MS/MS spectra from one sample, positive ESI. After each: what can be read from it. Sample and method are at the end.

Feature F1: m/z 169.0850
169.086 5 C9H13O3+ (precursor)
151.111 4
146.029 6
137.059 100 C8H9O2+ loss of CH4O
128.018 5
127.111 26
127.075 4
123.116 8
123.080 3
119.048 3
111.080 23 C7H11O+ loss of C2H2O2
109.101 19
109.064 82 C7H9O+ loss of C2H4O2
95.085 5 C7H11+ loss of C2H2O3
95.049 4
93.069 5 C7H9+ loss of C2H4O3
86.963 3
86.955 5
81.069 29 C6H9+ loss of C3H4O3
79.054 4
71.049 6 C4H7O+ loss of C5H6O2
67.054 7 C5H7+
ID: Composition C9H13O3+; not identified further. Estimated probability 0.99. It comes off at 260 s.

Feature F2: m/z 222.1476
222.147 100 C13H20NO2+ (precursor)
205.134 2
204.174 2
204.137 6 C13H18NO+ loss of H2O
204.100 2
199.995 1
194.116 1 C11H16NO2+ loss of C2H4
190.121 2 C12H16NO+ loss of CH4O
181.122 1 C11H17O2+ loss of C2H3N
178.121 7 C11H16NO+ loss of C2H4O
176.105 1
163.111 1 C11H15O+ loss of C2H5NO
163.074 1 C10H11O2+ loss of C3H9N
163.038 4
162.103 1 C11H14O+•
155.106 1 C9H15O2+ loss of C4H5N
150.127 1 C10H16N+ loss of C3H4O2
135.043 2 C8H7O2+ loss of C5H13N
119.048 7 C8H7O+
97.028 1 C5H5O2+
91.054 2 C7H7+
58.065 7 C3H8N+
ID: Composition C13H20NO2+; not identified further. Estimated probability 0.98. It comes off at 261 s.

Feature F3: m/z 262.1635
245.137 23 C12H21O5+ loss of NH3
244.168 19
244.131 5
227.126 7 C12H19O4+ loss of H2O + NH3
199.132 3
187.096 4
171.101 33 C9H15O3+ loss of C3H9NO2
162.127 3
153.090 2
125.095 7 C8H13O+
117.054 100 C5H9O3+
109.100 3
107.085 3
84.959 3
83.085 58 C6H11+
57.033 6 C3H5O+
55.054 5 C4H7+
ID: C12H24NO5+; most likely C12H20O5 as [M+NH4]+. No structure assigned. Estimated probability 0.86. It comes off at 262 s.

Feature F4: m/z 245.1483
228.122 76 C11H18NO4+ loss of NH3
213.123 3
200.127 8 C10H18NO3+ loss of CH3NO
196.096 4
185.127 4 C9H17N2O2+ loss of C2H4O2
171.101 3
168.101 100 C9H14NO2+ loss of C2H7NO2
146.117 34 C7H16NO2+ loss of C4H5NO2
129.138 2
129.090 5 C7H13O2+
125.095 4
117.054 13 C5H9O3+
100.039 85 C4H6NO2+
97.064 8 C6H9O+
87.080 2
86.096 60 C5H12N+
83.085 15 C6H11+
72.044 3
69.070 30 C5H9+
ID: Composition C11H21N2O4+; not identified further. Estimated probability 0.99. It comes off at 263 s.

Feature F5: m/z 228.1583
228.158 98 C12H22NO3+ (precursor)
210.147 18 C12H20NO2+ loss of H2O
210.111 13
200.127 8 C10H18NO3+ loss of C2H4
192.137 21 C12H18NO+ loss of 2 H2O
186.148 30 C10H20NO2+ loss of C2H2O
168.137 50 C10H18NO+ loss of C2H4O2
168.101 72 C9H14NO2+ loss of C3H8O
151.111 15 C10H15O+ loss of C2H7NO2
150.127 8 C10H16N+ loss of C2H6O3
139.111 13 C9H15O+ loss of C3H7NO2
136.075 14
109.101 14 C8H13+
107.085 5 C8H11+
100.039 100 C4H6NO2+
97.064 12 C6H9O+
95.049 7 C6H7O+
94.065 11 C6H8N+
72.044 5 C3H6NO+
70.065 11 C4H8N+
69.070 53 C5H9+
60.044 6 C2H6NO+
ID: Composition C12H22NO3+; not identified further. Estimated probability 0.98. It comes off at 263 s.

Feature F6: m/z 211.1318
211.130 31 C12H19O3+ (precursor)
194.153 18
193.169 73
193.121 85 C12H17O2+ loss of H2O
183.137 19 C11H19O2+ loss of CO
179.153 97
175.111 47 C12H15O+ loss of 2 H2O
165.126 41 C11H17O+ loss of CH2O2
151.111 13 C10H15O+ loss of C2H4O2
147.116 22 C11H15+ loss of CH2O2 + H2O
135.080 24 C9H11O+ loss of C3H8O2
133.100 16 C10H13+ loss of C2H6O3
125.059 100 C7H9O2+ loss of C5H10O
123.080 21 C8H11O+ loss of C4H8O2
121.064 17 C8H9O+ loss of C4H10O2
105.069 12 C8H9+
99.080 14 C6H11O+
97.064 20 C6H9O+
95.085 84 C7H11+
93.069 18 C7H9+
81.069 18 C6H9+
71.049 29 C4H7O+
ID: Composition C12H19O3+; not identified further. Estimated probability 1.00. It comes off at 264 s.

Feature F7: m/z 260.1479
243.121 13 C12H19O5+ loss of NH3
225.111 5 C12H17O4+ loss of H2O + NH3
211.095 5 C11H15O4+ loss of CH7NO
207.100 5 C12H15O3+ loss of 2 H2O + NH3
183.101 100 C10H15O3+ loss of C2H7NO2
165.090 30 C10H13O2+ loss of C2H9NO3
155.106 8 C9H15O2+
147.080 11 C10H11O+
141.090 3
137.095 6 C9H13O+
127.074 4 C7H11O2+
125.059 4
123.080 30 C8H11O+
119.085 16 C9H11+
99.043 15 C5H7O2+
95.085 6 C7H11+
81.069 3
ID: Composition C12H22NO5+; not identified further. Estimated probability 1.00. It comes off at 265 s.

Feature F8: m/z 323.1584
306.132 7
305.134 2
246.111 6
186.090 4
180.101 72 C10H14NO2+
163.074 6 C10H11O2+
144.065 9 C6H10NO3+
131.048 4 C9H7O+
121.064 6 C8H9O+
120.080 100 C8H10N+
116.070 2 C5H10NO2+
84.044 20
ID: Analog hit: 3-amino-4-((1-methoxy-1-oxo-3-phenylpropan-2-yl)amino)-2-oxobutanoic acid pentanoyl chloride | CCCCC(=O)NC(CNC(Cc1ccccc1)C(=O)OC)C(=O)C(=O)O | [M+H]+ | delta -56.0262 | -C3H4O. Ion C16H23N2O5+, neutral C16H22N2O5. The formula is firmer than the structure. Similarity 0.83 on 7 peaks. It comes off at 266 s.

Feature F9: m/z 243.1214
211.095 20 C11H15O4+ loss of CH4O
207.136 9
207.101 7 C12H15O3+ loss of 2 H2O
193.085 7 C11H13O3+ loss of CH6O2
183.101 100 C10H15O3+ loss of C2H4O2
175.074 8 C11H11O2+ loss of CH8O3
165.090 50 C10H13O2+ loss of C2H6O3
155.106 24 C9H15O2+ loss of C3H4O3
151.075 12 C9H11O2+ loss of C3H8O3
147.080 44 C10H11O+ loss of C2H8O4
141.090 12 C8H13O2+
137.095 16 C9H13O+
133.064 6 C9H9O+
127.075 12 C7H11O2+
125.059 11 C7H9O2+
123.080 82 C8H11O+
119.085 55 C9H11+
109.064 7 C7H9O+
99.043 67 C5H7O2+
95.085 25 C7H11+
93.069 8 C7H9+
81.069 17 C6H9+
ID: C12H19O5+; most likely C12H18O5 as [M+H]+. No structure assigned. Estimated probability 0.87. It comes off at 266 s.

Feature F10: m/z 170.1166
170.117 100 C9H16NO2+ (precursor)
153.090 13 C9H13O2+ loss of NH3
152.106 11 C9H14NO+ loss of H2O
148.017 6
125.095 12 C8H13O+ loss of CH3NO
124.111 4 C8H14N+ loss of CH2O2
111.080 5 C7H11O+ loss of C2H5NO
110.096 5 C7H12N+ loss of C2H4O2
110.060 13 C6H8NO+ loss of C3H8O
107.085 5 C8H11+ loss of CH5NO2
100.039 3 C4H6NO2+ loss of C5H10
98.060 4 C5H8NO+ loss of C4H8O
97.101 5 C7H13+ loss of C2H3NO2
93.069 4 C7H9+ loss of C2H7NO2
88.952 12
85.064 6 C5H9O+ loss of C4H7NO
84.044 4 C4H6NO+ loss of C5H10O
83.085 7 C6H11+ loss of C3H5NO2
83.049 3 C5H7O+ loss of C4H9NO
72.044 3 C3H6NO+ loss of C6H10O
57.070 3 C4H9+
55.054 5 C4H7+
ID: Composition C9H16NO2+; not identified further. Estimated probability 1.00. It comes off at 268 s.

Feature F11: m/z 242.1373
242.136 9 C12H20NO4+ (precursor)
225.111 3
224.163 3
210.111 11 C11H16NO3+ loss of CH4O
207.136 5
207.101 4
189.126 3
184.096 100 C9H14NO3+ loss of C3H6O
183.101 3
182.117 81 C10H16NO2+ loss of C2H4O2
182.082 5
179.106 3
165.090 3
156.101 14 C8H14NO2+ loss of C4H6O2
126.091 11 C7H12NO+
125.095 7 C8H13O+
124.075 7 C7H10NO+
123.080 3
107.085 4 C8H11+
99.044 3
96.080 5 C6H10N+
70.065 3
ID: C12H20NO4+; most likely C12H19NO4 as [M+H]+. No structure assigned. Estimated probability 0.85. It comes off at 268 s.

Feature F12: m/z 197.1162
197.116 100 C11H17O3+ (precursor)
179.153 10
179.106 69 C11H15O2+ loss of H2O
167.106 31 C10H15O2+ loss of CH2O
166.085 13
165.138 21
161.095 18 C11H13O+ loss of 2 H2O
152.106 7
151.111 20 C10H15O+ loss of CH2O2
151.075 6 C9H11O2+ loss of C2H6O
149.095 8 C10H13O+ loss of CH4O2
138.091 9
137.095 8 C9H13O+ loss of C2H4O2
137.059 6 C8H9O2+ loss of C3H8O
135.116 13 C10H15+ loss of CH2O3
133.100 32 C10H13+ loss of CH2O2 + H2O
121.100 8 C9H13+ loss of C2H4O3
119.085 14 C9H11+ loss of C2H6O3
107.085 59 C8H11+ loss of C3H6O3
105.069 7 C8H9+ loss of C3H8O3
95.085 6 C7H11+
93.069 8 C7H9+
ID: C11H17O3+; most likely C11H16O3 as [M+H]+. No structure assigned. Estimated probability 0.96. It comes off at 268 s.

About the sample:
Source given for the study: environmental samples
Study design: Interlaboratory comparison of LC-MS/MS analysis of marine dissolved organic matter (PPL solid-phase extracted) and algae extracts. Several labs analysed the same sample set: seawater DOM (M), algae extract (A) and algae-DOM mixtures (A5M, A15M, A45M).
Extract: PPL solid-phase extraction
Method: laboratory 30
Material: algae extract
Title: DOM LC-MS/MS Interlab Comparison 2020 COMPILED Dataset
